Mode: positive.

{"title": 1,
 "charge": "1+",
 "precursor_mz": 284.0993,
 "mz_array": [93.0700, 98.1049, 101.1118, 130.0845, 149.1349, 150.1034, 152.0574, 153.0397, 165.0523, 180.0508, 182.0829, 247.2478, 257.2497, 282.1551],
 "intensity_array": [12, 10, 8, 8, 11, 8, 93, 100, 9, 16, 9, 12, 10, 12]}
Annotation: C10H14N5O5+; most likely C10H13N5O5 as [M+H]+. No structure assigned. Class: Purine nucleosides. Confidence 0.90. Eluted at 55 s.
Fragment ions: 93.0700 C7H9+; 150.1034 C8H12N3+; 152.0574 C5H6N5O+; 165.0523 C4H9N2O5+
Structure candidates for C10H13N5O5 [M+H]+, most likely first: Guanosine, Nc1nc2c(ncn2C2OC(CO)C(O)C2O)c(=O)[nH]1 0.34; Nc1nc2c(ncn2CC2OC(O)C(O)C2O)c(=O)[nH]1 0.05; Nc1nc2c(=O)[nH]cnc2n1C1OC(CO)C(O)C1O 0.04; Crotonoside, Nc1nc(O)nc2c1ncn2C1OC(CO)C(O)C1O 0.04; something else 0.53

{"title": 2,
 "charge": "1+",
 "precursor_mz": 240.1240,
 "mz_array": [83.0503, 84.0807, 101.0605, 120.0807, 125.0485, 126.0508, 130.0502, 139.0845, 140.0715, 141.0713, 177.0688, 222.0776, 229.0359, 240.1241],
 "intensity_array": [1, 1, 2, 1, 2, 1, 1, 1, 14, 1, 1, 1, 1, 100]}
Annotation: Composition C12H18NO4+; not identified further. Confidence 0.99. Eluted at 119 s.
Fragment ions: 83.0503 C5H7O+; 84.0807 C5H10N+; 101.0605 C5H9O2+; 120.0807 C8H10N+; 125.0485 C6H7NO2+•; 130.0502 C5H8NO3+; 140.0715 C7H10NO2+; 141.0713 C11H9+ (loss of CH9NO4); 240.1241 precursor
Structure candidates for C12H17NO4 [M+H]+, most likely first: CCc1c(O)c(=O)ccn1CCCCC(=O)O (in silico) 0.17; something else 0.83

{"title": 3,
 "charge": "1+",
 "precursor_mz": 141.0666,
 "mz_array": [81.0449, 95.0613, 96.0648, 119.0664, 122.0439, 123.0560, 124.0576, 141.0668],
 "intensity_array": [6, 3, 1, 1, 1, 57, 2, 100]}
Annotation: Composition C6H9N2O2+; not identified further. Class: Azoles. Confidence 1.00. Eluted at 18 s.
Fragment ions: 81.0449 C4H5N2+ (loss of C2H4O2); 95.0613 C5H7N2+ (loss of CH2O2); 123.0560 C6H7N2O+ (loss of H2O); 141.0668 precursor

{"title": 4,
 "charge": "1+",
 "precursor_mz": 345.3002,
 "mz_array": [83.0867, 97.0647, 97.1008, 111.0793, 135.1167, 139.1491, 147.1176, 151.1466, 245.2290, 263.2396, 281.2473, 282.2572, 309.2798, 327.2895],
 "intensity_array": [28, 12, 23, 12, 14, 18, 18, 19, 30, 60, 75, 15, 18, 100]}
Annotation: C20H41O4+; most likely C20H40O4 as [M+H]+. No structure assigned. Class: Fatty Acyls. Confidence 0.96. Eluted at 453 s.
Fragment ions: 83.0867 C6H11+; 97.0647 C6H9O+; 97.1008 C7H13+; 135.1167 C10H15+; 139.1491 C10H19+; 147.1176 C11H15+; 245.2290 C18H29+; 263.2396 C18H31O+ (loss of C2H10O3); 281.2473 C18H33O2+ (loss of C2H8O2); 309.2798 C20H37O2+ (loss of 2 H2O); 327.2895 C20H39O3+ (loss of H2O)

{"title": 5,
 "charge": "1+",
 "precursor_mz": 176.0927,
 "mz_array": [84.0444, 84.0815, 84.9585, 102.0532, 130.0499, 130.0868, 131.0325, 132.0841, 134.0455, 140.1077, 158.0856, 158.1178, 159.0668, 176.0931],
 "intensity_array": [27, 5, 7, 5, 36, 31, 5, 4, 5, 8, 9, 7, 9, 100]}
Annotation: C7H14NO4+; most likely C7H13NO4 as [M+H]+. No structure assigned. Class: Carboxylic acids and derivatives. Confidence 0.98. Eluted at 23 s.
Fragment ions: 84.0444 C4H6NO+ (loss of C3H8O3); 84.0815 C5H10N+ (loss of C2H4O4); 130.0499 C5H8NO3+ (loss of C2H6O); 130.0868 C6H12NO2+ (loss of CH2O2); 134.0455 C4H8NO4+ (loss of C3H6); 159.0668 C7H11O4+ (loss of NH3); 176.0931 precursor
Structure candidates for C7H13NO4 [M+H]+, most likely first: Poly(gamma-ethyl L-glutamate), CCOC(=O)CCC(N)C(=O)O 0.44; something else 0.56

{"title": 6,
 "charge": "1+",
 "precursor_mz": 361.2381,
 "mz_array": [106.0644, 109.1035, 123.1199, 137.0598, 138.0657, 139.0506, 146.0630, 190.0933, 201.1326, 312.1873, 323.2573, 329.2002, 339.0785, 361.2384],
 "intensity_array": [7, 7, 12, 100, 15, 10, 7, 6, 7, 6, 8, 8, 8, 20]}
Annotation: Composition C22H33O4+; not identified further. Confidence 0.94. Eluted at 421 s.
Fragment ions: 137.0598 C8H9O2+; 361.2384 precursor

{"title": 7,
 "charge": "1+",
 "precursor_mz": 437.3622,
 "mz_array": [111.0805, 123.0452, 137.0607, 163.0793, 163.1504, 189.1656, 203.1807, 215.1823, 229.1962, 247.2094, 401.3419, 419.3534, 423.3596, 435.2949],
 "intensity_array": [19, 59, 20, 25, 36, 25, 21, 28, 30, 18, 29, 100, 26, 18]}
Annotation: Composition C27H49O4+; not identified further. Class: Steroids and steroid derivatives. Confidence 0.92. Eluted at 516 s.
Fragment ions: 111.0805 C7H11O+; 123.0452 C7H7O2+; 137.0607 C8H9O2+; 189.1656 C14H21+; 203.1807 C15H23+; 229.1962 C17H25+; 401.3419 C27H45O2+ (loss of 2 H2O); 419.3534 C27H47O3+ (loss of H2O)
Structure candidates for C27H48O4 [M+H]+, most likely first: CC(CCC(O)C(C)(C)O)C1CCC2C3C(O)CC4CC(O)CCC4(C)C3CCC12C 0.06; 5beta-cholestane-3alpha,7alpha,24,26-tetrol, CC(CO)C(O)CCC(C)C1CCC2C3C(O)CC4CC(O)CCC4(C)C3CCC12C 0.05; CC(CCCC(CO)CO)C1CCC2C3C(O)CC4CC(O)CCC4(C)C3CCC12C 0.04; 5beta-Cholestane-3alpha,7alpha,25,26-tetrol, CC(CCCC(C)(O)CO)C1CCC2C3C(O)CC4CC(O)CCC4(C)C3CCC12C 0.03; something else 0.82

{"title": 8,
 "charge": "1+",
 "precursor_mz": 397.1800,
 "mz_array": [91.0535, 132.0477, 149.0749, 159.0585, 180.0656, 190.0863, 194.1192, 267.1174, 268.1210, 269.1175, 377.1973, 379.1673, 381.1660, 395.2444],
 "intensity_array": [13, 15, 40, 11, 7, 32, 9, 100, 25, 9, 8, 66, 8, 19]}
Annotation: C19H29N2O5S+; most likely C19H28N2O5S as [M+H]+. No structure assigned. Confidence 0.93. Eluted at 245 s.
Fragment ions: 132.0477 C5H10NOS+; 149.0749 C5H13N2OS+; 159.0585 C6H11N2OS+; 180.0656 C9H10NO3+; 190.0863 C11H12NO2+; 194.1192 C11H16NO2+; 267.1174 C13H19N2O2S+
Structure candidates for C19H28N2O5S [M+H]+, most likely first: CC(C)(CO)C(O)C(=O)NCCC(=O)NCCSC(=O)Cc1ccccc1 (in silico) 0.22; something else 0.78

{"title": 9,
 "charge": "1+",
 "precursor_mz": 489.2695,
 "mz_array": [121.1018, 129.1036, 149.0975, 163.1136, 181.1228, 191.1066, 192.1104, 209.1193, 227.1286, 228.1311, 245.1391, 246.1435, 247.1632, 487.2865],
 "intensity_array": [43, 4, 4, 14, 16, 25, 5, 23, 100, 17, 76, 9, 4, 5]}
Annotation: Composition C24H41O10+; not identified further. Confidence 1.00. Eluted at 155 s.
Fragment ions: 121.1018 C9H13+; 181.1228 C11H17O2+; 191.1066 C12H15O2+; 209.1193 C12H17O3+; 227.1286 C12H19O4+; 245.1391 C12H21O5+

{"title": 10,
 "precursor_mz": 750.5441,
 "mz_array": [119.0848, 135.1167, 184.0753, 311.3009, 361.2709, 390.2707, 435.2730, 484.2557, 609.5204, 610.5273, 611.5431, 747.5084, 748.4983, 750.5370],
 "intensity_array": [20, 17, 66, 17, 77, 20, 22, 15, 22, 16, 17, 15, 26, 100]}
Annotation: No annotation. Eluted at 628 s.

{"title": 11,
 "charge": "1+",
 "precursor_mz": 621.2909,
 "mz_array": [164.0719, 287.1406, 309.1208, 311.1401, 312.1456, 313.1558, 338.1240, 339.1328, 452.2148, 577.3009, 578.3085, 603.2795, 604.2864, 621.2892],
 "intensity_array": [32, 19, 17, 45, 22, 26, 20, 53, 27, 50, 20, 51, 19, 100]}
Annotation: Formula C35H42FN2O5P ([M+H]+), rings plus double bonds: 16. No structure assigned. Eluted at 234 s.
Fragment ions: 577.3009 C34H43FN2O3P+ (loss of CO2); 603.2795 C35H41FN2O4P+ (loss of H2O); 604.2864 C35H42FN2O4P+•; 621.2892 precursor

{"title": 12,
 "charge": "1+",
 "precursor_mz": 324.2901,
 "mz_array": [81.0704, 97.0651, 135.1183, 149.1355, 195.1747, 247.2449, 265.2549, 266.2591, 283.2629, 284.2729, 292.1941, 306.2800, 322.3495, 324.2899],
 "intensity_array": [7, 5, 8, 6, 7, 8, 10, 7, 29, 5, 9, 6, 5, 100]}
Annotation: Composition C20H38NO2+; not identified further. Confidence 0.98. Eluted at 507 s.
Fragment ions: 81.0704 C6H9+; 97.0651 C6H9O+; 135.1183 C10H15+; 195.1747 C13H23O+; 265.2549 C18H33O+ (loss of C2H5NO); 283.2629 C18H35O2+ (loss of C2H3N); 306.2800 C20H36NO+ (loss of H2O); 324.2899 precursor

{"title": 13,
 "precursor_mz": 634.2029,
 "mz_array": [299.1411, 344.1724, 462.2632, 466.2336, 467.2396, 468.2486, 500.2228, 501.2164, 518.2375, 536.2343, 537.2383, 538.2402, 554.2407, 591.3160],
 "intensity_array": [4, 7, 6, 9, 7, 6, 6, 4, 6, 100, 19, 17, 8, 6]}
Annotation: Not annotated. Eluted at 253 s.

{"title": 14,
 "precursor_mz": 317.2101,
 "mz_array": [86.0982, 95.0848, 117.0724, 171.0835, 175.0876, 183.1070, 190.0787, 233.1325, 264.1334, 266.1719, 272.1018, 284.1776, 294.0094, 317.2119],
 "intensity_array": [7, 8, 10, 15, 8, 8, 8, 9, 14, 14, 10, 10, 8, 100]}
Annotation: Unknown. Eluted at 466 s.

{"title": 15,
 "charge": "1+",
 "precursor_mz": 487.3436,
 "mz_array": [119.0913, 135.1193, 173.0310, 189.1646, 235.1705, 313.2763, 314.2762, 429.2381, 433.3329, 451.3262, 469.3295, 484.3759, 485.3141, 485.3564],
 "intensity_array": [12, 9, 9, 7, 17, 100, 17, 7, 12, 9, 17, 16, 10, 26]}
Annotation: Composition C30H47O5+; not identified further. Confidence 0.93. Eluted at 465 s.
Fragment ions: 189.1646 C14H21+; 235.1705 C15H23O2+; 313.2763 C19H37O3+; 433.3329 C27H45O4+ (loss of C3H2O)
Structure candidates, most likely first: Quillaic acid, CC1(C)CCC2(C(=O)O)C(O)CC3(C)C(=CCC4C5(C)CCC(O)C(C)(C=O)C5CCC43C)C2C1 as [M+H]+ 0.25; CC1(C)CCC2(C(=O)O)C(O)CC3(C)C(=CCC4C5(C)CC(O)C(O)C(C)(CO)C5CCC43C)C2C1 as [M+H-H2O]+ 0.05; something else 0.70

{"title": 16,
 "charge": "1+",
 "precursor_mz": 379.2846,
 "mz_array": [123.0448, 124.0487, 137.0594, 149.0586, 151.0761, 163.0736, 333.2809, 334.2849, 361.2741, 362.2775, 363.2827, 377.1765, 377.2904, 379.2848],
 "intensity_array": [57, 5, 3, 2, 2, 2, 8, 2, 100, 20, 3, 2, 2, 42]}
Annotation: C23H39O4+; most likely C23H38O4 as [M+H]+. No structure assigned. Confidence 0.99. Eluted at 501 s.
Fragment ions: 123.0448 C7H7O2+; 333.2809 C22H37O2+ (loss of CH2O2); 361.2741 C23H37O3+ (loss of H2O); 379.2848 precursor
Structure candidates for C23H38O4 [M+H]+, most likely first: 17-(3,5-dihydroxyphenyl)heptadecanoic acid, O=C(O)CCCCCCCCCCCCCCCCc1cc(O)cc(O)c1 (in silico) 0.10; something else 0.90

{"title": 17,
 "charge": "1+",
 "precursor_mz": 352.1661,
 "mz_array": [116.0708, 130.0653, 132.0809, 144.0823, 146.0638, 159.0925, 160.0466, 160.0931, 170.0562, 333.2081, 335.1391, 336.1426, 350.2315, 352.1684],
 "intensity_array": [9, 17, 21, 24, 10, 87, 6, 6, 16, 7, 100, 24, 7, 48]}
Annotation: Formula C20H21N3O3, ion [M+H]+. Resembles Trp-Phe (NC(Cc1c[nH]c2ccccc12)C(=O)NC(Cc1ccccc1)C(=O)O) but not peak for peak; possibly an isomer. Compound class: Carboxylic acids and derivatives. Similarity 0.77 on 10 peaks. Eluted at 186 s.
Fragment ions: 130.0653 C9H8N+; 132.0809 C9H10N+; 144.0823 C10H10N+; 159.0925 C10H11N2+; 170.0562 C6H8N3O3+; 335.1391 C20H19N2O3+ (loss of NH3); 352.1684 precursor

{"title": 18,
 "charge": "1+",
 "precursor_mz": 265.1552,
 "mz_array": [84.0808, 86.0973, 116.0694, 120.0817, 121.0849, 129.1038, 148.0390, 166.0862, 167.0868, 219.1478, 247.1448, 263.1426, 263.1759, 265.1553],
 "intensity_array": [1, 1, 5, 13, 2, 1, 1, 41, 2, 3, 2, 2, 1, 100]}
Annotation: C14H21N2O3+; most likely C14H20N2O3 as [M+H]+. No structure assigned. Class: Carboxylic acids and derivatives. Confidence 0.96. Eluted at 132 s.
Fragment ions: 120.0817 C8H10N+; 166.0862 C9H12NO2+ (loss of C5H9NO); 247.1448 C14H19N2O2+ (loss of H2O); 265.1553 precursor
Structure candidates for C14H20N2O3 [M+H]+, most likely first: Valylphenylalanine, CC(C)C(N)C(=O)NC(Cc1ccccc1)C(=O)O 0.30; something else 0.70

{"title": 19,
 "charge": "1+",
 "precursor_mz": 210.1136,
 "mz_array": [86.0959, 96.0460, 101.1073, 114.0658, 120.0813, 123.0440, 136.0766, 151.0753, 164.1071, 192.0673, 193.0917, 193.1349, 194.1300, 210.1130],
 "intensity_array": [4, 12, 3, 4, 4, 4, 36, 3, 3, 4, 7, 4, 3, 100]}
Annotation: C11H16NO3+; most likely C11H15NO3 as [M+H]+. No structure assigned. Confidence 0.91. Eluted at 122 s.
Fragment ions: 86.0959 C5H12N+; 120.0813 C8H10N+ (loss of C3H6O3); 123.0440 C7H7O2+ (loss of C4H9NO); 136.0766 C8H10NO+ (loss of C3H6O2); 151.0753 C9H11O2+ (loss of C2H5NO); 164.1071 C10H14NO+ (loss of CH2O2); 210.1130 precursor
Structure candidates for C11H15NO3 [M+H]+, most likely first: Tyrosine ethyl ester, CCOC(=O)C(N)Cc1ccc(O)cc1 0.11; something else 0.89

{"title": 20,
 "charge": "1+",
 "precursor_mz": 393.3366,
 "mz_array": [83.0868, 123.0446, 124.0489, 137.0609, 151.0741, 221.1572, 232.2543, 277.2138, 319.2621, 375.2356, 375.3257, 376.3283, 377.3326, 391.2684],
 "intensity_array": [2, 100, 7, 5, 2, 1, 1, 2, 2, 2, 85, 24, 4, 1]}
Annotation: C25H45O3+; most likely C25H44O3 as [M+H]+. No structure assigned. Confidence 0.94. Eluted at 573 s.
Fragment ions: 123.0446 C7H7O2+; 137.0609 C8H9O2+; 375.3257 C25H43O2+ (loss of H2O)

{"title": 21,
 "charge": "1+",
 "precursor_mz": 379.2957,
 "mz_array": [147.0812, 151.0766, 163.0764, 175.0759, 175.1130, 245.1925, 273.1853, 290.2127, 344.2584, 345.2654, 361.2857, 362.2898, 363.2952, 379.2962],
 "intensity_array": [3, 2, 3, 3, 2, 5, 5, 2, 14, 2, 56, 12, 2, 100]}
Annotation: C22H39N2O3+; most likely C22H38N2O3 as [M+H]+. No structure assigned. Confidence 0.79. Eluted at 305 s.
Fragment ions: 147.0812 C10H11O+; 163.0764 C10H11O2+; 175.0759 C11H11O2+; 245.1925 C17H25O+; 290.2127 C18H28NO2+ (loss of C4H11NO); 344.2584 C22H34NO2+ (loss of H2O + NH3); 361.2857 C22H37N2O2+ (loss of H2O); 379.2962 precursor

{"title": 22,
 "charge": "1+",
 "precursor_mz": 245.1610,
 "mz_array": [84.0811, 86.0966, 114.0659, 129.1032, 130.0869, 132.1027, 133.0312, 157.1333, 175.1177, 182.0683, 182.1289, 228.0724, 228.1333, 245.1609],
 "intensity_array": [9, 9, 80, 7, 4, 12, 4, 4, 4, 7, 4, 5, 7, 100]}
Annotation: C10H21N4O3+; most likely C10H20N4O3 as [M+H]+. No structure assigned. Class: Carboxylic acids and derivatives. Confidence 0.96. Eluted at 116 s.
Fragment ions: 84.0811 C5H10N+; 86.0966 C5H12N+; 114.0659 C4H8N3O+; 129.1032 C6H13N2O+; 130.0869 C6H12NO2+; 132.1027 C6H14NO2+; 157.1333 C8H17N2O+ (loss of C2H4N2O2); 182.1289 C9H16N3O+ (loss of CH5NO2); 245.1609 precursor
Structure candidates for C10H20N4O3 [M+H]+, most likely first: CCC(C)C(NC(=O)CN(C)C(=N)N)C(=O)O 0.07; CC(C)CC(NC(=O)CN(C)C(=N)N)C(=O)O 0.05; something else 0.88

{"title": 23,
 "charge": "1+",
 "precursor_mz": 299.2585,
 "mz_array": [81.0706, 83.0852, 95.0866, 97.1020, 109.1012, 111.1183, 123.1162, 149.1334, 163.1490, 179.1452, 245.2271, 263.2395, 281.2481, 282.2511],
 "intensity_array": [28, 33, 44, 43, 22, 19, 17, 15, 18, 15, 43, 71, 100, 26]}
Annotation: Composition C18H35O3+; not identified further. Confidence 1.00. Eluted at 462 s.
Fragment ions: 81.0706 C6H9+; 83.0852 C6H11+; 95.0866 C7H11+; 97.1020 C7H13+; 109.1012 C8H13+; 111.1183 C8H15+; 149.1334 C11H17+; 163.1490 C12H19+; 245.2271 C18H29+ (loss of 3 H2O); 263.2395 C18H31O+ (loss of 2 H2O); 281.2481 C18H33O2+ (loss of H2O)

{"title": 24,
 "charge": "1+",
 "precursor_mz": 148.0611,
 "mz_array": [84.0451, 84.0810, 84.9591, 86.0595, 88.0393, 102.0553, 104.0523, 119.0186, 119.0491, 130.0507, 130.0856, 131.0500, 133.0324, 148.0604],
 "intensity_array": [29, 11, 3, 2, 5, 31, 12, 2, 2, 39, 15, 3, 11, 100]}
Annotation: C5H10NO4+; most likely C5H9NO4 as [M+H]+. No structure assigned. Class: Carboxylic acids and derivatives. Confidence 0.93. Eluted at 21 s.
Fragment ions: 84.0451 C4H6NO+ (loss of CH2O2 + H2O); 86.0595 C4H8NO+ (loss of CH2O3); 88.0393 C3H6NO2+ (loss of C2H4O2); 102.0553 C4H8NO2+ (loss of CH2O2); 130.0507 C5H8NO3+ (loss of H2O); 148.0604 precursor
Structure candidates for C5H9NO4 [M+H]+, most likely first: glutamic acid, NC(CCC(=O)O)C(=O)O 0.19; something else 0.81

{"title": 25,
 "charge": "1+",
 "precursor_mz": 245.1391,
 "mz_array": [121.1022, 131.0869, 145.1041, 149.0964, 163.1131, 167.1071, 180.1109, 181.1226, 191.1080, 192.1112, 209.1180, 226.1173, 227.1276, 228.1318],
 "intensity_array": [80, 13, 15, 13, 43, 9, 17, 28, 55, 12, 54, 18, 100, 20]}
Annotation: Composition C12H21O5+; not identified further. Confidence 1.00. Eluted at 158 s.
Fragment ions: 121.1022 C9H13+; 131.0869 C10H11+; 149.0964 C10H13O+ (loss of C2H8O4); 163.1131 C11H15O+ (loss of CH6O4); 167.1071 C10H15O2+ (loss of C2H6O3); 181.1226 C11H17O2+ (loss of CH2O2 + H2O); 191.1080 C12H15O2+ (loss of 3 H2O); 209.1180 C12H17O3+ (loss of 2 H2O); 227.1276 C12H19O4+ (loss of H2O)

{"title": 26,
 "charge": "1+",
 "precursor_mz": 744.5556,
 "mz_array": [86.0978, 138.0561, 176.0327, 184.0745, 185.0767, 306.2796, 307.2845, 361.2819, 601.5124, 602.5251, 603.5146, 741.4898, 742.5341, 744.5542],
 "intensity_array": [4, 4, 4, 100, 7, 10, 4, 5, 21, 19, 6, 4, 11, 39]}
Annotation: Composition C41H79NO8P+; not identified further. Class: Glycerophospholipids. Confidence 0.99. Eluted at 651 s.
Fragment ions: 86.0978 C5H12N+; 138.0561 C7H8NO2+; 176.0327 C2H11NO6P+; 184.0745 C5H15NO4P+; 306.2796 C20H36NO+; 744.5542 precursor

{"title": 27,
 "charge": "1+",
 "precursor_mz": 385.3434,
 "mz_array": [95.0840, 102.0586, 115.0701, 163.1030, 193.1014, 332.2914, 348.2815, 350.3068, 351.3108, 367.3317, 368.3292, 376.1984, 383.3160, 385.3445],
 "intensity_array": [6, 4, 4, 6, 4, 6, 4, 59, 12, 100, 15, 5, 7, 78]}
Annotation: Composition C22H45N2O3+; not identified further. Confidence 0.94. Eluted at 333 s.
Fragment ions: 350.3068 C22H40NO2+ (loss of H2O + NH3); 367.3317 C22H43N2O2+ (loss of H2O); 385.3445 precursor

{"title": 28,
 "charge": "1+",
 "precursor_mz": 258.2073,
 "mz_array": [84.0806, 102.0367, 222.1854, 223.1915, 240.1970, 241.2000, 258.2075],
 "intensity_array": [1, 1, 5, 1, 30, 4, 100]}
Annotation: C14H28NO3+; most likely C14H27NO3 as [M+H]+. No structure assigned. Confidence 0.94. Eluted at 154 s.
Fragment ions: 84.0806 C5H10N+; 222.1854 C14H24NO+ (loss of 2 H2O); 240.1970 C14H26NO2+ (loss of H2O); 258.2075 precursor
Structure candidates for C14H27NO3 [M+H]+, most likely first: CC1NC(CCCCCCCC(=O)O)CCC1O 0.21; something else 0.79

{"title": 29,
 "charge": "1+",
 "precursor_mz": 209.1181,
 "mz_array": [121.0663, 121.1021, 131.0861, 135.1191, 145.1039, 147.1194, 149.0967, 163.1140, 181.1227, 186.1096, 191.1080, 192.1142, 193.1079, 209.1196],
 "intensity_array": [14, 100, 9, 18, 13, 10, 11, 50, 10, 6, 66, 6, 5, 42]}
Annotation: Composition C12H17O3+; not identified further. Confidence 1.00. Eluted at 156 s.
Fragment ions: 121.0663 C8H9O+ (loss of C4H8O2); 121.1021 C9H13+ (loss of C3H4O3); 131.0861 C10H11+ (loss of C2H6O3); 149.0967 C10H13O+ (loss of C2H4O2); 181.1227 C11H17O2+ (loss of CO); 191.1080 C12H15O2+ (loss of H2O); 209.1196 precursor

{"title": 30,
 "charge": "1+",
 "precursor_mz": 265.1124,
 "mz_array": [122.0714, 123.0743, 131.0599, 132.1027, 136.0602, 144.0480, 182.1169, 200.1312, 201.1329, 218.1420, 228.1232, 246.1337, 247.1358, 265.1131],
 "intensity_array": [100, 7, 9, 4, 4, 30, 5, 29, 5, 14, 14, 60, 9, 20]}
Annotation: Composition C12H17N4OS+; not identified further. Class: Diazines. Confidence 1.00. Eluted at 24 s.
Fragment ions: 122.0714 C6H8N3+; 144.0480 C6H10NOS+; 265.1131 precursor

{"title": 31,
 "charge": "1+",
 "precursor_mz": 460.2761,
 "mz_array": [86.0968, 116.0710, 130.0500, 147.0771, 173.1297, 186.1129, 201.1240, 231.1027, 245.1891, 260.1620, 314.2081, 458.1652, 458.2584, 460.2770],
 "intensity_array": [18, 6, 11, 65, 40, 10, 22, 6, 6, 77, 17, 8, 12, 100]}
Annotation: C20H38N5O7+; most likely C20H37N5O7 as [M+H]+. No structure assigned. Confidence 0.91. Eluted at 143 s.
Fragment ions: 86.0968 C5H12N+; 116.0710 C5H10NO2+; 130.0500 C5H8NO3+; 147.0771 C5H11N2O3+; 173.1297 C8H17N2O2+; 186.1129 C9H16NO3+; 201.1240 C9H17N2O3+; 231.1027 C14H15O3+; 260.1620 C11H22N3O4+; 314.2081 C15H28N3O4+; 460.2770 precursor

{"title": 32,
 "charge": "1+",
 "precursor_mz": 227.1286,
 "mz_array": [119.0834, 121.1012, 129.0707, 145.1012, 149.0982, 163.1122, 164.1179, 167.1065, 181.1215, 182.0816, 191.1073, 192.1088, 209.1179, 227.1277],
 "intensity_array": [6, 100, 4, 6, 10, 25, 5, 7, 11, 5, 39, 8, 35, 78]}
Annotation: C12H19O4+; most likely C12H18O4 as [M+H]+. No structure assigned. Confidence 0.90. Eluted at 154 s.
Fragment ions: 121.1012 C9H13+; 129.0707 C10H9+ (loss of C2H10O4); 145.1012 C11H13+ (loss of CH6O4); 163.1122 C11H15O+ (loss of CH2O2 + H2O); 167.1065 C10H15O2+ (loss of C2H4O2); 191.1073 C12H15O2+ (loss of 2 H2O); 209.1179 C12H17O3+ (loss of H2O); 227.1277 precursor
Structure candidates for C12H18O4 [M+H]+, most likely first: O=C(O)CC1CCC2C(CC(=O)O)CCC12 0.12; 2-[3-(carboxymethyl)-2-bicyclo[2.2.2]octanyl]acetic acid, O=C(O)CC1C2CCC(CC2)C1CC(=O)O 0.06; something else 0.82

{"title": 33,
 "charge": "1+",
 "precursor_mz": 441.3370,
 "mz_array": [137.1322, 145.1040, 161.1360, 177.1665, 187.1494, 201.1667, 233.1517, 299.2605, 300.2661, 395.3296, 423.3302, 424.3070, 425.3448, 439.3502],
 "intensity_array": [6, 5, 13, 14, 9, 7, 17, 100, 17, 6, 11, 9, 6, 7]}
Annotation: Composition C29H45O3+; not identified further. Confidence 0.96. Eluted at 406 s.
Fragment ions: 137.1322 C10H17+; 187.1494 C14H19+; 299.2605 C18H35O3+; 423.3302 C29H43O2+ (loss of H2O)

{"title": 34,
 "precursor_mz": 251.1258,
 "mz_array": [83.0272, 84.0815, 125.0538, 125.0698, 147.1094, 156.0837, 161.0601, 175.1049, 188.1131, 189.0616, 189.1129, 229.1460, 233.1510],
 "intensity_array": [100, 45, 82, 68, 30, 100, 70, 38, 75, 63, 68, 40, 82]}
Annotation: Unassigned. Eluted at 259 s.

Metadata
Species: Mus musculus
MS platform: maXis
Preparation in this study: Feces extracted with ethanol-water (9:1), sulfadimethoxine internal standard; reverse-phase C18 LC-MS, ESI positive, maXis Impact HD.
Health: FVB none
Treatment: normal chow diet
Material: feces
Method: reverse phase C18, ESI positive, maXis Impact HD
Antibiotics: none
Time: 5 months
Strain: FVB
Extract: ethanol-water (9:1)
Project: Steatohepatitis progresses to cancer via immunosuppression of HCC directed CD8+ T cells
